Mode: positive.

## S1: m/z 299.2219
(85.1014,43) (C6H13+) / (95.0857,88) (C7H11+) / (101.0599,49) (C5H9O2+ (loss of C12H22O2)) / (109.1013,59) (C8H13+ (loss of C9H18O4)) / (113.0963,54) (C7H13O+ (loss of C10H18O3)) / (127.1119,94) (C8H15O+ (loss of C9H16O3)) / (155.0705,49) (C8H11O3+ (loss of C9H20O)) / (203.1797,97) (C15H23+ (loss of C2H8O4)) / (221.1903,41) (C15H25O+ (loss of C2H6O3)) / (239.2008,100) (C15H27O2+ (loss of C2H4O2))
Annotation?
Ion formula C17H31O4+; adduct and structure open. RT 626 s.

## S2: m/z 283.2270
(81.0701,19) (C6H9+) / (85.1014,47) (C6H13+ (loss of C11H18O3)) / (95.0856,17) (C7H11+ (loss of C10H20O3)) / (113.0962,47) (C7H13O+ (loss of C10H18O2)) / (121.1013,22) (C9H13+ (loss of C8H18O3)) / (125.0962,15) (C8H13O+ (loss of C9H18O2)) / (141.1275,25) (C9H17O+ (loss of C8H14O2)) / (155.1068,100) (C9H15O2+ (loss of C8H16O)) / (223.2059,19) (C15H27O+ (loss of C2H4O2)) / (251.2008,40) (C16H27O2+ (loss of CH4O))
Which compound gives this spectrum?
Ion formula C17H31O3+; adduct and structure open. RT 640 s.

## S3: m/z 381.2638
(107.0856,16) (C8H11+) / (135.1169,33) (C10H15+) / (153.1276,22) (C10H17O+) / (163.0755,38) (C10H11O2+) / (191.1069,21) (C12H15O2+ (loss of C10H22O3)) / (203.1277,18) (C10H19O4+ (loss of C12H18O)) / (231.1593,48) (C12H23O4+ (loss of C10H14O)) / (261.1852,52) (C17H25O2+ (loss of C5H12O3)) / (317.2115,100) (C20H29O3+ (loss of C2H8O2)) / (349.2376,40) (C21H33O4+ (loss of CH4O))
What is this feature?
Ion formula C22H37O5+; adduct and structure open. RT 655 s.

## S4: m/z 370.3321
(81.0701,54) (C6H9+) / (95.0857,64) (C7H11+) / (109.1014,41) (C8H13+) / (121.0650,31) (C8H9O+) / (123.1170,27) (C9H15+) / (227.1282,43) / (317.2836,29) (C22H37O+ (loss of 2 H2O + NH3)) / (325.3293,47) / (335.2949,100) (C22H39O2+ (loss of H2O + NH3)) / (352.3217,38) (C22H42NO2+ (loss of H2O))
Which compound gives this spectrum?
Ion formula C22H44NO3+; adduct and structure open. RT 632 s.

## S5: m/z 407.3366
(85.1013,20) (C6H13+) / (89.0599,100) / (99.1164,4) (C7H15+) / (107.0700,3) / (121.1011,3) / (133.0860,51) / (151.0955,3) / (177.1121,9) / (239.1495,12) (C10H23O6+ (loss of C12H24)) / (407.3350,6) (precursor)
What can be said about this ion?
[M+H]+ of C22H46O6. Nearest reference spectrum Laureth-5, CCCCCCCCCCCCOCCOCCOCCOCCOCCO; the fit is partial, so an isomer is as likely. Chain, branch and double-bond positions are not determined. (Organic oxygen compounds / Organooxygen compounds). RT 646 s.

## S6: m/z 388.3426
(84.0809,2) / (88.0758,6) (C4H10NO+) / (95.0857,2) / (109.1013,2) / (114.0915,11) (C6H12NO+) / (132.1021,100) (C6H14NO2+) / (150.1126,4) / (283.2635,79) (C18H35O2+ (loss of C4H11NO2)) / (388.3424,69) (precursor)
Best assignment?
Ion formula C22H46NO4+; adduct and structure open. Class: Fatty Acyls. RT 595 s.

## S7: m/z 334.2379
(81.0701,35) (C6H9+) / (85.0650,100) (C5H9O+) / (95.0857,53) (C7H11+) / (107.0857,27) (C8H11+) / (109.1013,50) (C8H13+) / (271.2065,28) (C19H27O+ (loss of CH5NO2)) / (289.1794,31) (C18H25O3+ (loss of C2H7N)) / (299.1965,44) / (302.2127,28) (C19H28NO2+ (loss of CH4O)) / (317.2112,97) (C20H29O3+ (loss of NH3))
Which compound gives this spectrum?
Ion formula C20H32NO3+; adduct and structure open. RT 614 s.

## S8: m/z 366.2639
(97.1012,19) (C7H13+) / (107.0856,26) (C8H11+) / (125.0962,34) (C8H13O+) / (135.0805,17) (C9H11O+) / (163.0754,59) (C10H11O2+) / (203.1278,60) (C10H19O4+ (loss of C11H17N)) / (233.1535,31) (C15H21O2+ (loss of C6H15NO2)) / (289.1803,100) (C18H25O3+ (loss of C3H11NO)) / (321.2065,91) (C19H29O4+ (loss of C2H7N)) / (349.2738,20)
Which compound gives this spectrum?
Ion formula C21H36NO4+; adduct and structure open. RT 647 s.

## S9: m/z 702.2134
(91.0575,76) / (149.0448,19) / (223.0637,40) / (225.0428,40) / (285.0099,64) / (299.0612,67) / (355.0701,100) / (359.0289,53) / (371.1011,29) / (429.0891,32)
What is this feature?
No annotation. RT 715 s.

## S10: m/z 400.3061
(81.0702,7) (C6H9+) / (95.0857,9) (C7H11+) / (161.1327,7) (C12H17+) / (163.1484,10) (C12H19+) / (180.1749,20) (C12H22N+) / (208.1698,10) (C13H22NO+ (loss of C9H20O4)) / (224.1648,6) (C13H22NO2+ (loss of C9H20O3)) / (226.1805,100) (C13H24NO2+ (loss of C9H18O3)) / (238.1805,6) (C14H24NO2+ (loss of C8H18O3)) / (283.2635,22) (C18H35O2+ (loss of C4H7NO3))
What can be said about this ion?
Best ion formula, uncertain: C22H42NO5+. RT 606 s.

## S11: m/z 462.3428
(86.0966,4) / (104.1071,100) (C5H14NO+) / (132.1021,20) (C6H14NO2+) / (462.3430,98) (precursor)
Which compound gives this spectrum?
Ion formula C24H48NO7+; adduct and structure open. RT 575 s.

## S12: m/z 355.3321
(86.0602,16) (C4H8NO+) / (142.1592,25) (C9H20N+) / (172.1697,4) (C10H22NO+ (loss of C11H21NO)) / (184.1697,21) (C11H22NO+ (loss of C10H21NO)) / (226.1804,100) (C13H24NO2+ (loss of C8H19N)) / (313.3213,3) / (355.3319,7) (precursor)
What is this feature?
Ion C21H43N2O2+, likely [M+H]+ of C21H42N2O2; structure open. Class: Carboxylic acids and derivatives. RT 628 s.

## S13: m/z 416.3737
(84.0810,2) / (88.0759,7) (C4H10NO+) / (95.0856,2) / (114.0915,12) (C6H12NO+) / (132.1021,100) (C6H14NO2+) / (150.1127,4) (C6H16NO3+) / (283.2635,5) (C18H35O2+ (loss of C6H15NO2)) / (311.2949,72) (C20H39O2+ (loss of C4H11NO2)) / (416.3740,65) (precursor)
Annotation?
Ion formula C24H50NO4+; adduct and structure open. Class: Fatty Acyls. RT 620 s.

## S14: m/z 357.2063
(95.0494,6) (C6H7O+) / (119.0856,14) (C9H11+) / (121.1012,13) (C9H13+) / (149.0963,68) (C10H13O+) / (173.0964,6) (C12H13O+ (loss of C10H16O3)) / (175.0756,36) (C11H11O2+ (loss of C11H18O2)) / (215.1434,100) (C15H19O+ (loss of C7H10O3)) / (297.1851,36) (C20H25O2+ (loss of C2H4O2)) / (311.3142,8) / (357.2058,6) (precursor)
What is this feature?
Ion formula C22H29O4+; adduct and structure open. Class: Prenol lipids. RT 634 s.

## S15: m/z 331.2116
(101.0598,33) (C5H9O2+) / (111.0442,100) (C6H7O2+) / (115.0754,46) (C6H11O2+) / (129.0547,52) (C6H9O3+) / (135.1169,27) (C10H15+ (loss of C7H16O6)) / (143.0704,42) (C7H11O3+ (loss of C10H20O3)) / (153.1275,36) (C10H17O+ (loss of C7H14O5)) / (161.0811,28) (C7H13O4+ (loss of C10H18O2)) / (271.1696,27) / (313.1790,46)
Which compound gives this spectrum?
Ion C17H31O6+, likely [M+H]+ of C17H30O6; structure open. Class: Fatty Acyls. RT 576 s.

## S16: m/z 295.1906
(85.0663,5) / (95.0869,6) / (207.1370,3) / (219.1382,7) (C14H19O2+ (loss of C3H8O2)) / (221.1337,4) / (221.1543,19) (C14H21O2+ (loss of C3H6O2)) / (222.1211,4) / (239.1275,5) (C13H19O4+ (loss of C4H8)) / (263.1646,100) (C16H23O3+ (loss of CH4O)) / (295.1907,21) (precursor)
Annotation?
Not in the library, but it fragments like Methyl jasmonate (CCC=CCC1C(=O)CCC1CC(=O)OC) offset by +70.0419 = +C4H6O. So [M+H]+ of C17H26O4. The scaffold is a hypothesis. RT 625 s.

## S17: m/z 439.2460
(81.0702,10) (C6H9+) / (85.1014,7) (C6H13+) / (95.0857,16) (C7H11+) / (97.1014,4) (C7H13+) / (98.9843,14) (H4O4P+) / (109.1013,10) (C8H13+) / (155.0106,48) (C3H8O5P+) / (211.2060,5) (C14H27O+) / (285.2428,100) (C17H33O3+ (loss of C3H7O5P)) / (421.2353,11) (C20H38O7P+ (loss of H2O))
Best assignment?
Ion formula C20H40O8P+; adduct and structure open. Class: Glycerophospholipids. RT 611 s.

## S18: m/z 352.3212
(81.0701,67) (C6H9+) / (83.0858,17) (C6H11+) / (95.0856,75) (C7H11+) / (109.1013,54) (C8H13+) / (121.1013,17) (C9H13+) / (123.1169,26) (C9H15+) / (311.1266,23) / (317.2840,23) (C22H37O+ (loss of H2O + NH3)) / (335.2946,100) (C22H39O2+ (loss of NH3)) / (352.3205,19) (precursor)
Best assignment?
Ion formula C22H42NO2+; adduct and structure open. RT 625 s.

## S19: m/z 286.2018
(95.0856,7) (C7H11+ (loss of C8H17NO4)) / (109.1013,11) (C8H13+ (loss of C7H15NO4)) / (135.0806,9) (C9H11O+ (loss of C6H17NO3)) / (149.1327,9) (C11H17+ (loss of C4H11NO4)) / (191.1432,7) (C13H19O+ (loss of C2H9NO3)) / (193.1590,9) (C13H21O+ (loss of C2H7NO3)) / (195.1382,100) (C12H19O2+ (loss of C3H9NO2)) / (237.1487,10) (C14H21O3+ (loss of CH7NO)) / (255.1595,13) (C14H23O4+ (loss of CH5N)) / (269.1752,95) (C15H25O4+ (loss of NH3))
Annotation?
Ion formula C15H28NO4+; adduct and structure open. RT 584 s.

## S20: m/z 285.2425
(81.0701,64) (C6H9+) / (83.0857,47) (C6H11+) / (85.1014,47) (C6H13+) / (95.0857,83) (C7H11+ (loss of C10H22O3)) / (97.1013,53) (C7H13+ (loss of C10H20O3)) / (109.1014,95) (C8H13+ (loss of C9H20O3)) / (113.0962,44) (C7H13O+ (loss of C10H20O2)) / (127.1120,89) (C8H15O+ (loss of C9H18O2)) / (217.1956,94) (C16H25+ (loss of CH8O3)) / (271.2271,100) (C16H31O3+ (loss of CH2))
Identity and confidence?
Ion formula C17H33O3+; adduct and structure open. RT 651 s.

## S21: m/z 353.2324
(97.1013,25) (C7H13+) / (107.0856,32) (C8H11+) / (109.1013,13) (C8H13+) / (125.0962,48) (C8H13O+) / (135.0805,24) (C9H11O+) / (153.0911,21) (C9H13O2+) / (163.0755,79) (C10H11O2+ (loss of C10H22O3)) / (203.1278,60) (C10H19O4+ (loss of C10H14O)) / (289.1801,100) (C18H25O3+ (loss of C2H8O2)) / (321.2067,37) (C19H29O4+ (loss of CH4O))
Annotation?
Ion formula C20H33O5+; adduct and structure open. Class: Fatty Acyls. RT 636 s.

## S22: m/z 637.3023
(314.1508,7) (C17H20N3O3+) / (459.2188,7) (C30H27N4O+ (loss of C7H14O5)) / (485.2347,7) (C32H29N4O+ (loss of C5H12O5)) / (503.2448,8) / (517.2572,7) / (535.2705,12) (C33H35N4O3+ (loss of C4H6O3)) / (545.2552,100) (C34H33N4O3+ (loss of C3H8O3)) / (573.2520,22) / (605.2775,59) (C36H37N4O5+ (loss of CH4O)) / (637.3035,59) (precursor)
Annotation?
Ion C37H41N4O6+, likely [M+H]+ of C37H40N4O6; structure open. Class: Tetrapyrroles and derivatives. RT 699 s.
Structure candidates for C37H40N4O6 [M+H]+, most likely first: C=Cc1c(C)c2cc3nc(c(CC(=O)OC)c4nc(cc5[nH]c(cc1[nH]2)c(C)c5CC)C(C)=C4C(=O)OC)C(=CCC(=O)OC)C3C (0.26); C=Cc1c(C)c2cc3nc(c(CCC(=O)OC)c4nc(cc5[nH]c(cc1[nH]2)c(C)c5CC)C(C)=C4C(=O)OC)C(CCC(=O)O)=C3C (0.03); other (0.71)

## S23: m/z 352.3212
(81.0701,76) (C6H9+) / (83.0857,23) (C6H11+) / (95.0856,83) (C7H11+) / (109.1012,57) (C8H13+) / (121.1012,20) (C9H13+) / (123.1168,27) (C9H15+) / (317.2113,26) / (317.2840,25) (C22H37O+ (loss of H2O + NH3)) / (335.2945,100) (C22H39O2+ (loss of NH3)) / (352.3212,17) (precursor)
Annotation?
Ion formula C22H42NO2+; adduct and structure open. RT 583 s.

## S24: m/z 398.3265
(81.0701,96) (C6H9+) / (95.0857,87) (C7H11+) / (109.1012,62) (C8H13+) / (121.1013,87) (C9H13+) / (139.1119,79) (C9H15O+) / (217.1436,100) (C11H21O4+ (loss of C12H23N)) / (297.2795,77) (C19H37O2+ (loss of C4H7NO2)) / (320.2954,97) (C21H38NO+ (loss of C2H6O3)) / (331.2634,56) (C22H35O2+ (loss of CH9NO2)) / (367.2851,51) (C22H39O4+ (loss of CH5N))
What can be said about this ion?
Ion formula C23H44NO4+; adduct and structure open. RT 627 s.

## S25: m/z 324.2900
(81.0701,68) (C6H9+) / (83.0858,13) (C6H11+) / (95.0857,69) (C7H11+) / (109.1013,52) (C8H13+) / (123.1169,33) (C9H15+) / (127.1119,17) (C8H15O+ (loss of C12H23NO)) / (147.1170,20) (C11H15+ (loss of C9H23NO2)) / (289.2527,17) (C20H33O+ (loss of H2O + NH3)) / (307.2634,100) (C20H35O2+ (loss of NH3)) / (324.2906,26) (precursor)
What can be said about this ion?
Ion formula C20H38NO2+; adduct and structure open. RT 631 s.

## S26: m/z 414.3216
(85.1013,12) (C6H13+) / (89.0599,47) / (93.0700,15) (C7H9+) / (121.0649,76) (C8H9O+) / (133.0860,28) / (165.0912,45) (C10H13O2+) / (198.1491,39) (C11H20NO2+) / (209.1173,12) (C12H17O3+) / (271.1543,100) (C14H23O5+ (loss of C9H21N)) / (313.3007,14)
Identity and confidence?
Ion formula C23H44NO5+; adduct and structure open. RT 640 s.

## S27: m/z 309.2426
(101.0599,50) (C5H9O2+) / (107.0857,17) (C8H11+) / (129.0548,51) (C6H9O3+ (loss of C13H24)) / (145.1015,44) (C11H13+ (loss of C8H20O3)) / (163.1120,100) (C11H15O+ (loss of C8H18O2)) / (228.0898,25) / (231.1383,31) / (249.1486,26) / (259.1334,47) / (277.1448,36)
Annotation?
Ion formula C19H33O3+; adduct and structure open. RT 572 s.

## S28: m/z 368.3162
(81.0701,9) (C6H9+) / (93.0700,6) (C7H9+) / (95.0857,11) (C7H11+) / (109.1014,11) (C8H13+) / (121.1013,7) (C9H13+) / (179.1432,7) (C12H19O+ (loss of C10H23NO2)) / (249.1854,7) / (333.2793,100) (C22H37O2+ (loss of H2O + NH3)) / (350.3060,35) (C22H40NO2+ (loss of H2O)) / (351.2899,53) (C22H39O3+ (loss of NH3))
What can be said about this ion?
Ion formula C22H42NO3+; adduct and structure open. RT 622 s.

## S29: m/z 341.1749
(151.1120,57) (C10H15O+ (loss of C11H10O3)) / (203.0704,29) (C12H11O3+ (loss of C9H14O)) / (217.0862,26) (C13H13O3+ (loss of C8H12O)) / (231.1019,22) (C14H15O3+ (loss of C7H10O)) / (233.0811,100) (C13H13O4+ (loss of C8H12)) / (240.1315,30) / (269.1176,28) (C17H17O3+ (loss of C4H8O)) / (292.1628,21) / (309.1490,35) (C20H21O3+ (loss of CH4O)) / (341.1756,29) (precursor)
Identity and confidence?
Ion formula C21H25O4+; adduct and structure open. RT 607 s.

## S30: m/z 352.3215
(81.0701,70) (C6H9+) / (83.0858,21) (C6H11+) / (95.0856,72) (C7H11+) / (109.1013,42) (C8H13+) / (121.1013,20) (C9H13+) / (123.1169,26) (C9H15+) / (233.1539,58) / (317.2838,20) (C22H37O+ (loss of H2O + NH3)) / (335.2950,100) (C22H39O2+ (loss of NH3)) / (352.3232,17) (precursor)
Annotation?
Ion C22H42NO2+, likely [M+NH4]+ of C22H38O2; structure open. RT 604 s.

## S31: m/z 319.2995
(81.0701,39) (C6H9+) / (89.0597,20) / (91.8915,11) / (95.0856,48) (C7H11+) / (109.1012,29) (C8H13+) / (121.1012,13) (C9H13+ (loss of C13H26O)) / (123.1168,13) (C9H15+ (loss of C13H24O)) / (135.1169,11) (C10H15+ (loss of C12H24O)) / (301.2891,17) (C22H37+ (loss of H2O)) / (319.3003,100) (precursor)
What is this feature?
Best ion formula, uncertain: C22H39O+. RT 716 s.

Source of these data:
Source given for the study: Ocean Environmental Samples
MS platform: Q Exactive
This injection: method: Q Exactive LC-MS
Project: 220420 PlumesBlooms EnvMetabOrbi
Tags: Ocean
